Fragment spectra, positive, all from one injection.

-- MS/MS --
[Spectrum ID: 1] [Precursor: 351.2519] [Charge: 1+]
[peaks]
71.0854 [47] "C5H11+"
81.0697 [32] "C6H9+"
93.0697 [35] "C7H9+"
95.0853 [26] "C7H11+"
99.0802 [39] "C6H11O+"
121.1009 [26] "C9H13+"
135.1165 [33] "C10H15+"
179.1427 [100] "C12H19O+"
277.2156 [33] "C18H29O2+"
351.2522 [35] "precursor"
Ion formula C21H35O4+; adduct and structure open. Retention 372 s.

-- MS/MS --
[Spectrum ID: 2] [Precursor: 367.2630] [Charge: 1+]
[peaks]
81.0697 [11] "C6H9+"
95.0852 [18] "C7H11+"
107.0852 [14] "C8H11+"
109.1008 [11] "C8H13+"
119.0852 [10] "C9H11+"
135.1164 [14] "C10H15+"
185.1319 [11] "C14H17+"
213.1267 [26] "C15H17O+"
349.2513 [40] "C25H33O+"
367.2616 [100] "precursor"
Ion formula C25H35O2+; adduct and structure open. Retention 374 s.

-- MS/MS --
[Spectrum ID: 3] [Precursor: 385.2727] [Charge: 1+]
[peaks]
95.0853 [26] "C7H11+"
107.0853 [20] "C8H11+"
135.1165 [19] "C10H15+"
185.1321 [30] "C14H17+"
213.1270 [19] "C15H17O+"
231.1375 [28] "C15H19O2+"
321.2565 [23] "C24H33+"
349.2516 [21] "C25H33O+"
367.2621 [62] "C25H35O2+"
385.2732 [100] "precursor"
Ion formula C25H37O3+; adduct and structure open. Retention 374 s.

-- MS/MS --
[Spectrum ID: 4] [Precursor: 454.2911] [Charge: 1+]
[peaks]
57.0701 [13] "C4H9+"
69.0698 [11] "C5H9+"
71.0855 [13] "C5H11+"
81.0698 [9] "C6H9+"
85.1010 [8] "C6H13+"
95.0853 [11] "C7H11+"
175.1227 [13]
282.2785 [9] "C18H36NO+"
313.2729 [100] "C19H37O3+"
314.2765 [12]
LPE 16:0, C21H44NO7P, [M+H]+; lysophosphatidylethanolamine by its class-specific fragments. Retention 378 s.

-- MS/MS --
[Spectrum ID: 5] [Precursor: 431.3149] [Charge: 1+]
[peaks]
121.1009 [10] "C9H13+"
157.1008 [14] "C12H13+"
159.1164 [9] "C12H15+"
214.1069 [9]
253.1946 [47] "C19H25+"
271.2051 [100] "C19H27O+"
272.2085 [13]
355.2619 [9]
413.3039 [34]
431.3133 [16] "precursor"
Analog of diosgenin (CC1CCC2(OC1)OC1CC3C4CC=C5CC(O)CCC5(C)C4CCC3(C)C1C2C); mass difference +15.9949, +O. 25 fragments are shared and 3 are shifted. That gives C27H42O4 ([M+H]+). Treat the relationship as a lead only. Retention 378 s.

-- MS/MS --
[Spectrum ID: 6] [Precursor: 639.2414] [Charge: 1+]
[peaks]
259.0961 [87] "C15H15O4+"
473.1946 [60] "C29H29O6+"
491.2061 [77] "C29H31O7+"
501.1897 [45] "C30H29O7+"
509.2160 [49] "C29H33O8+"
519.2006 [100] "C30H31O8+"
537.2109 [92] "C30H33O9+"
551.2268 [55] "C31H35O9+"
579.2217 [97] "C32H35O10+"
639.2458 [80] "precursor"
C34H38O12, [M+H]+, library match (level 2). SMILES C1(C)CCCC2(C=C3C(=CO2)C(=O)C(C)(OC(C)=O)C(=O)C3=C2C(=O)C(C)(OC(C)=O)C(=O)C3=COC4(CCCC(C)O4)CC32)O1 Stereochemistry is not determined. Retention 380 s.

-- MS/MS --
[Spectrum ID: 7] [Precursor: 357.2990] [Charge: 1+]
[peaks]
69.0698 [68] "C5H9+"
81.0697 [77] "C6H9+"
83.0853 [67] "C6H11+"
95.0853 [88] "C7H11+"
109.1010 [59] "C8H13+"
121.1009 [100] "C9H13+"
135.1165 [79] "C10H15+"
247.2414 [87] "C18H31+"
265.2520 [94] "C18H33O+"
339.2883 [88] "C21H39O3+"
Lipid MG 18:1 (C21H40O4, [M+H]+), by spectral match. Double-bond position and branching are not determined. (monoacylglycerol). Retention 384 s.

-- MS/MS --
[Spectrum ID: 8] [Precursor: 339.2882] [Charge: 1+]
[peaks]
55.0544 [19] "C4H7+"
67.0542 [23] "C5H7+"
69.0698 [41] "C5H9+"
81.0697 [34] "C6H9+"
83.0853 [36] "C6H11+"
95.0853 [38] "C7H11+"
97.1010 [28] "C7H13+"
109.1010 [19] "C8H13+"
121.1009 [19] "C9H13+"
339.2885 [100] "precursor"
Ion formula C21H39O3+; adduct and structure open. Class: Glycerolipids. May be an in-source fragment. Retention 384 s.

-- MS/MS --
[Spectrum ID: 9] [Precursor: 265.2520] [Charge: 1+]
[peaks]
69.0698 [35] "C5H9+"
81.0697 [39] "C6H9+"
83.0853 [37] "C6H11+"
95.0853 [45] "C7H11+"
97.1010 [30] "C7H13+"
109.1009 [27] "C8H13+"
121.1009 [42] "C9H13+"
135.1165 [39] "C10H15+"
247.2414 [37] "C18H31+"
265.2519 [100] "precursor"
Ion formula C18H33O+; adduct and structure open. Class: Fatty Acyls. Retention 385 s.

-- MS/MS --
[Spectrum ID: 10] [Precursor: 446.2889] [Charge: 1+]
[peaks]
105.0697 [27] "C8H9+"
119.0853 [15] "C9H11+"
126.0911 [13] "C7H12NO+"
161.1321 [100] "C12H17+"
168.1015 [59] "C9H14NO2+"
189.1270 [18] "C13H17O+"
194.0808 [19] "C10H12NO3+"
212.0913 [24] "C10H14NO4+"
261.1844 [29] "C17H25O2+"
428.2786 [34] "C26H38NO4+"
Ion formula C26H40NO5+; adduct and structure open. Retention 386 s.

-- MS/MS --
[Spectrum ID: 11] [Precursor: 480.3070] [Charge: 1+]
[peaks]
69.0698 [11] "C5H9+"
81.0697 [8] "C6H9+"
83.0853 [11] "C6H11+"
95.0853 [10] "C7H11+"
97.1010 [8] "C7H13+"
111.0802 [7] "C7H11O+"
308.2939 [27] "C20H38NO+"
339.2883 [100] "C21H39O3+"
340.2917 [12]
391.1297 [19]
Lipid: LPE 18:1 (C23H46NO7P, [M+H]+). Retention 387 s.

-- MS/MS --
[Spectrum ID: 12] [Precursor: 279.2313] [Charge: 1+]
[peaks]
67.0542 [69] "C5H7+"
69.0698 [12] "C5H9+"
81.0697 [100] "C6H9+"
93.0697 [12] "C7H9+"
95.0853 [94] "C7H11+"
109.1010 [50] "C8H13+"
121.1009 [13] "C9H13+"
123.1166 [34] "C9H15+"
137.1322 [22] "C10H17+"
279.2311 [68] "precursor"
Ion formula C18H31O2+; adduct and structure open. Class: Fatty Acyls. Retention 389 s.

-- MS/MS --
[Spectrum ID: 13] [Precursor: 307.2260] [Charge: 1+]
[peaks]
67.0542 [11] "C5H7+"
81.0333 [32] "C5H5O+"
81.0697 [24] "C6H9+"
83.0853 [18] "C6H11+"
95.0489 [22] "C6H7O+"
109.0646 [68] "C7H9O+"
137.0594 [100] "C8H9O2+"
165.1270 [61] "C11H17O+"
275.1998 [17] "C18H27O2+"
307.2260 [41] "precursor"
Ion formula C19H31O3+; adduct and structure open. Retention 391 s.

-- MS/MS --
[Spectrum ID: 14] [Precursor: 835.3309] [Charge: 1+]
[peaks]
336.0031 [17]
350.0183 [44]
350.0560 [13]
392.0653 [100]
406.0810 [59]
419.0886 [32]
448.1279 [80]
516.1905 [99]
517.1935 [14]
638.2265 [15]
Unknown. Retention 392 s.

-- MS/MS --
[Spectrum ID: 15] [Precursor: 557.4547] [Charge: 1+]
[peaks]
67.0542 [11] "C5H7+"
69.0698 [9] "C5H9+"
81.0697 [19] "C6H9+"
95.0853 [15] "C7H11+"
105.0696 [8] "C8H9+"
109.1009 [9] "C8H13+"
119.0853 [14] "C9H11+"
521.4344 [9] "C36H57O2+"
539.4442 [9] "C36H59O3+"
557.4543 [100] "precursor"
Ion formula C36H61O4+; adduct and structure open. Class: Fatty Acyls. Retention 393 s.

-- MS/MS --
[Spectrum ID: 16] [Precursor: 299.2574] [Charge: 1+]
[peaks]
55.0545 [54] "C4H7+"
69.0698 [96] "C5H9+"
81.0697 [63] "C6H9+"
83.0853 [89] "C6H11+"
95.0853 [62] "C7H11+"
97.1010 [100] "C7H13+"
109.1010 [47] "C8H13+"
111.1166 [43] "C8H15+"
245.2259 [35] "C18H29+"
263.2365 [41] "C18H31O+"
Ion formula C18H35O3+; adduct and structure open. Retention 398 s.

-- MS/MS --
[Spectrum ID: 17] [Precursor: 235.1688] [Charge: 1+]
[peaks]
57.0701 [13] "C4H9+"
159.1165 [1] "C12H15+"
161.0955 [2] "C11H13O+"
175.0751 [2]
175.1113 [2] "C12H15O+"
179.1063 [19] "C11H15O2+"
189.0906 [3]
191.0699 [4]
217.0854 [7]
235.1687 [100] "precursor"
C15H23O2+; most likely C15H22O2 as [M+H]+. No structure assigned. Retention 400 s.
Ranked candidates for C15H22O2 [M+H]+: 3,5-Ditert-butyl-4-hydroxybenzaldehyde, CC(C)(C)c1cc(C=O)cc(C(C)(C)C)c1O (39%) | 3,5-Di-tert-butylsalicylaldehyde, CC(C)(C)c1cc(C=O)c(O)c(C(C)(C)C)c1 (19%) | 3,5-Di-tert-butylbenzoic acid, CC(C)(C)c1cc(C(=O)O)cc(C(C)(C)C)c1 (4%) | none of these (38%)

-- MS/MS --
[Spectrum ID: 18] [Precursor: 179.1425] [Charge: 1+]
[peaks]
67.0542 [44] "C5H7+"
79.0541 [36] "C6H7+"
81.0698 [57] "C6H9+"
91.0541 [30] "C7H7+"
93.0697 [28] "C7H9+"
95.0854 [54] "C7H11+"
119.0853 [29] "C9H11+"
120.0442 [28]
161.1321 [26] "C12H17+"
179.1426 [100] "precursor"
Ion formula C12H19O+; adduct and structure open. Retention 402 s.

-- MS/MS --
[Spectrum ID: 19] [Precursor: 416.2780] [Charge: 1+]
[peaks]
58.0653 [41] "C3H8N+"
159.1165 [25] "C12H15+"
182.1172 [28] "C10H16NO2+"
200.0914 [100] "C9H14NO4+"
285.1477 [49] "C18H21O3+"
287.1271 [37] "C17H19O4+"
302.1501 [38] "C18H22O4+•"
341.1736 [47]
380.2589 [25] "C25H34NO2+"
398.2700 [70]
C25H38NO4+; most likely C25H37NO4 as [M+H]+. No structure assigned. Retention 403 s.
Ranked candidates for C25H37NO4 [M+H]+: CC1CC(C)C2C(C=CC(C3(C)OC3C)C2C(=O)C2=C(O)C(C(C)C)N(C)C2=O)C1 (41%) | CC=CC=CC1C(C)=CC2CC(C)CCC2C1(C)C(=O)C1C(=O)N(C)C(CO)C1O (4%) | CC=C(C)C1C(C)=CC2CCC(O)C(C)C2C1C(O)=C1C(=O)C(C(C)C)N(C)C1=O (in silico) (4%) | none of these (51%)

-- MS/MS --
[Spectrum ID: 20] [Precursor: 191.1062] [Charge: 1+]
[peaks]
57.0337 [2] "C3H5O+"
107.0489 [11] "C7H7O+"
135.0802 [53] "C9H11O+"
136.0835 [3]
147.0799 [5] "C10H11O+"
150.0543 [2]
151.0387 [3]
174.0546 [53]
191.1059 [100] "precursor"
Ion formula C12H15O2+; adduct and structure open. Retention 404 s.

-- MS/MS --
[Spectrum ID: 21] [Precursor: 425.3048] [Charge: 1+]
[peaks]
71.0491 [100] "C4H7O+"
81.0698 [23] "C6H9+"
83.0854 [16] "C6H11+"
107.0854 [16] "C8H11+"
177.0518 [20]
267.1738 [32] "C19H23O+"
271.1665 [16]
285.1842 [22] "C19H25O2+"
365.2075 [17]
425.3046 [92] "precursor"
Ion formula C28H41O3+; adduct and structure open. Retention 405 s.

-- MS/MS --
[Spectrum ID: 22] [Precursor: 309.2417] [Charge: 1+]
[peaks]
55.0181 [22] "C3H3O+"
69.0698 [27] "C5H9+"
81.0697 [28] "C6H9+"
83.0853 [58] "C6H11+"
109.0646 [68] "C7H9O+"
137.0595 [84] "C8H9O2+"
165.0907 [21] "C10H13O2+"
167.1427 [100] "C11H19O+"
277.2156 [58] "C18H29O2+"
309.2420 [36] "precursor"
Ion formula C19H33O3+; adduct and structure open. Retention 409 s.

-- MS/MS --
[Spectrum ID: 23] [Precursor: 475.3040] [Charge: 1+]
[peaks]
57.0701 [23] "C4H9+"
69.0698 [99] "C5H9+"
83.0853 [37] "C6H11+"
125.1322 [38] "C9H17+"
127.0751 [26] "C7H11O2+"
135.0802 [22] "C9H11O+"
179.1063 [100] "C11H15O2+"
191.1063 [95] "C12H15O2+"
215.1426 [23] "C15H19O+"
303.2311 [83] "C20H31O2+"
Ion formula C28H43O6+; adduct and structure open. Retention 411 s.

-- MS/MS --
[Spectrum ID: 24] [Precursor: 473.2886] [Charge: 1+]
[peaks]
69.0698 [38] "C5H9+"
83.0853 [23] "C6H11+"
95.0853 [21] "C7H11+"
107.0853 [21] "C8H11+"
119.0852 [19] "C9H11+"
121.1009 [20] "C9H13+"
147.1165 [34] "C11H15+"
251.0908 [100] "C13H15O5+"
455.2752 [19]
473.2867 [65] "precursor"
Ion formula C28H41O6+; adduct and structure open. Retention 415 s.

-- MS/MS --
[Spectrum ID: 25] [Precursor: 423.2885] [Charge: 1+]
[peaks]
81.0697 [23] "C6H9+"
95.0853 [22] "C7H11+"
107.0853 [26] "C8H11+"
121.1008 [22] "C9H13+"
137.1322 [100] "C10H17+"
173.0957 [29] "C12H13O+"
179.1426 [64] "C12H19O+"
181.1581 [28] "C12H21O+"
243.1372 [25] "C16H19O2+"
423.2882 [40] "precursor"
Ion formula probably C28H39O3+. Retention 415 s.

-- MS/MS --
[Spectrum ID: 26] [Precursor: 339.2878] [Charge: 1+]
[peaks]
55.0544 [17] "C4H7+"
67.0542 [19] "C5H7+"
69.0698 [40] "C5H9+"
81.0697 [32] "C6H9+"
83.0853 [37] "C6H11+"
95.0853 [35] "C7H11+"
97.1010 [25] "C7H13+"
109.1010 [19] "C8H13+"
121.1009 [21] "C9H13+"
339.2882 [100] "precursor"
Ion formula C21H39O3+; adduct and structure open. Class: Glycerolipids. Retention 418 s.

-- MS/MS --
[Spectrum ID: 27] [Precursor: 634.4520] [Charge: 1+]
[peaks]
57.0701 [16] "C4H9+ (*CCCC)"
71.0854 [39] "C5H11+ (*CCCCC)"
85.1010 [25] "C6H13+ (*CCCCCC)"
87.0439 [18] "C4H7O2+"
89.0595 [100] "C4H9O2+ (*CCOCCO)"
121.0645 [16] "C8H9O+"
133.0856 [64] "C6H13O3+ (*CCOCCOCCO)"
177.1118 [20] "C8H17O4+ (*CCOCCOCCOCCO)"
247.2051 [22] "C17H27O+ (*CCOc1ccc(CCCCCCCCC)cc1)"
291.2311 [28] "C19H31O2+ (*CCOCCOc1ccc(CCCCCCCCC)cc1)"
[M+NH4]+, C33H60O10, O(CCOCCOCCOCCOCCOCCOCCOCCO)CCOc1ccc(CCCCCCCCC)cc1, Nonoxynol-9 [level 2]. (Phenol ethers). Retention 423 s.

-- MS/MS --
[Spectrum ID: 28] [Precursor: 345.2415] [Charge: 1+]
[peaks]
95.0489 [87] "C6H7O+"
109.1010 [100] "C8H13+"
121.1009 [30] "C9H13+"
123.0438 [81] "C7H7O2+"
135.1165 [32] "C10H15+"
155.0699 [57] "C8H11O3+"
189.1634 [29] "C14H21+"
191.1790 [36] "C14H23+"
295.2049 [29] "C21H27O+"
345.2415 [31] "precursor"
Ion formula C22H33O3+; adduct and structure open. Class: Prenol lipids. Retention 423 s.

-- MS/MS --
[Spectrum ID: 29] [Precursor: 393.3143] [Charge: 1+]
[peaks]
57.0701 [23] "C4H9+"
69.0698 [100] "C5H9+"
83.0853 [31] "C6H11+"
157.1009 [17] "C12H13+"
182.1174 [23]
249.1633 [29] "C19H21+"
251.1788 [18] "C19H23+"
267.1740 [17] "C19H23O+"
375.3036 [46] "C28H39+"
393.3144 [79] "precursor"
Ion formula C28H41O+; adduct and structure open. Class: Steroids and steroid derivatives. Retention 424 s.

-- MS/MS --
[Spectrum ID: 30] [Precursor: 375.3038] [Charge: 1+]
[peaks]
69.0698 [40] "C5H9+"
83.0854 [11] "C6H11+"
157.1008 [10] "C12H13+"
209.1320 [7] "C16H17+"
223.1476 [8] "C17H19+"
235.1476 [8] "C18H19+"
249.1632 [28] "C19H21+"
250.1705 [17] "C19H22+•"
251.1785 [19] "C19H23+"
375.3026 [100] "precursor"
Ion formula C28H39+; adduct and structure open. Retention 426 s.

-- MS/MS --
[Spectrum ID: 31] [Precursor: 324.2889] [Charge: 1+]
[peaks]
62.0601 [100] "C2H8NO+"
67.0542 [7] "C5H7+"
81.0697 [10] "C6H9+"
95.0853 [10] "C7H11+"
109.1009 [5] "C8H13+"
324.2888 [13] "precursor"
Ion formula C20H38NO2+; adduct and structure open. Class: Organonitrogen compounds. Retention 427 s.

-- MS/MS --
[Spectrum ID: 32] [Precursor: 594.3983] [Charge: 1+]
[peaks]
101.0595 [12] "C5H9O2+"
101.0959 [7] "C6H13O+"
119.0700 [6] "C5H11O3+"
135.0801 [94] "C9H11O+"
173.0957 [44] "C12H13O+"
175.1112 [8] "C12H15O+"
191.1062 [11] "C12H15O2+"
253.1428 [14] "C14H21O4+"
309.2051 [100] "C18H29O4+"
310.2084 [9]
C33H56NO8+; most likely C33H52O8 as [M+NH4]+. No structure assigned. Class: Benzene and substituted derivatives. Retention 428 s.
Ranked candidates for C33H52O8 [M+NH4]+: CCCCOCCOCC(O)COc1ccc(C(C)(C)c2ccc(OCC(O)COCCOCCCC)cc2)cc1 (in silico) (21%) | none of these (79%)

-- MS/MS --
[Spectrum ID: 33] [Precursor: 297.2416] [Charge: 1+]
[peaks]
71.0855 [52] "C5H11+"
81.0697 [93] "C6H9+"
95.0853 [92] "C7H11+"
99.0803 [53] "C6H11O+"
107.0853 [52] "C8H11+"
109.1010 [55] "C8H13+"
121.1009 [65] "C9H13+"
135.1166 [63] "C10H15+"
233.2260 [53] "C17H29+"
279.2314 [100] "C18H31O2+"
Ion formula C18H33O3+; adduct and structure open. Retention 431 s.

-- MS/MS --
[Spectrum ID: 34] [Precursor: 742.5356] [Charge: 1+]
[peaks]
67.0542 [18] "C5H7+"
69.0698 [13] "C5H9+"
81.0697 [24] "C6H9+"
95.0853 [22] "C7H11+"
306.2784 [100] "C20H36NO+"
307.2816 [39]
308.2938 [43] "C20H38NO+"
337.2727 [21] "C21H37O3+"
339.2883 [27] "C21H39O3+"
601.5174 [49] "C39H69O4+"
phosphatidylethanolamine; PE 36:3; C41H76NO8P; [M+H]+. Retention 435 s.

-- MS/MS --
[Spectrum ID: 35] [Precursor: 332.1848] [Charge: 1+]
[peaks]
84.0442 [20] "C4H6NO+"
102.0548 [23] "C4H8NO2+"
107.0853 [16] "C8H11+"
152.0339 [55] "C7H6NO3+"
163.1477 [96] "C12H19+"
170.0443 [24] "C7H8NO4+"
188.0549 [88]
304.1898 [56] "C18H26NO3+"
314.1744 [18] "C19H24NO3+"
332.1847 [100] "precursor"
Ion formula C19H26NO4+; adduct and structure open. Retention 438 s.

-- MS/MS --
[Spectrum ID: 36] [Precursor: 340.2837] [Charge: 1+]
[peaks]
60.0445 [26] "C2H6NO+"
69.0698 [11] "C5H9+"
81.0697 [7] "C6H9+"
83.0853 [11] "C6H11+"
95.0853 [8] "C7H11+"
97.1010 [10] "C7H13+"
142.1588 [8] "C9H20N+"
280.2629 [9] "C18H34NO+"
298.2733 [17] "C18H36NO2+"
340.2836 [100] "precursor"
C20H38NO3+; most likely C20H37NO3 as [M+H]+. No structure assigned. Class: Fatty Acyls. Retention 444 s.

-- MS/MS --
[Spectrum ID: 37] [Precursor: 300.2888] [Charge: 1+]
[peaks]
57.0701 [6] "C4H9+"
62.0601 [100] "C2H8NO+"
71.0855 [6] "C5H11+"
283.2621 [11] "C18H35O2+"
300.2889 [21] "precursor"
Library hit: Palmitoylethanolamide; C18H37NO2; [M+H]+; CCCCCCCCCCCCCCCC(=O)NCCO. Chain, branch and double-bond positions are not determined. Compound class: Carboximidic acids and derivatives. Retention 447 s.

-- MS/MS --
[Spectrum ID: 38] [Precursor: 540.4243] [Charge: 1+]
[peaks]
62.0601 [5] "C2H8NO+"
81.0697 [14] "C6H9+"
84.0806 [7] "C5H10N+"
102.0911 [33] "C5H12NO+"
123.1165 [42] "C9H15+"
283.2624 [51] "C18H35O2+"
284.2658 [4]
340.3200 [100] "C21H42NO2+"
341.3233 [11]
540.4249 [43] "precursor"
Ion formula C31H58NO6+; adduct and structure open. Class: Fatty Acyls. Retention 449 s.

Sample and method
Instrument: Q Exactive
Study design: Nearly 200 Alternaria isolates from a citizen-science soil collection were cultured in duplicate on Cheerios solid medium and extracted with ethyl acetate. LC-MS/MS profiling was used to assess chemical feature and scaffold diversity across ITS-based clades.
Run type: pooled QC
Method: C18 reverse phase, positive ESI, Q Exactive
Data set: Chemical and Genetic Fungal Diversity
Repository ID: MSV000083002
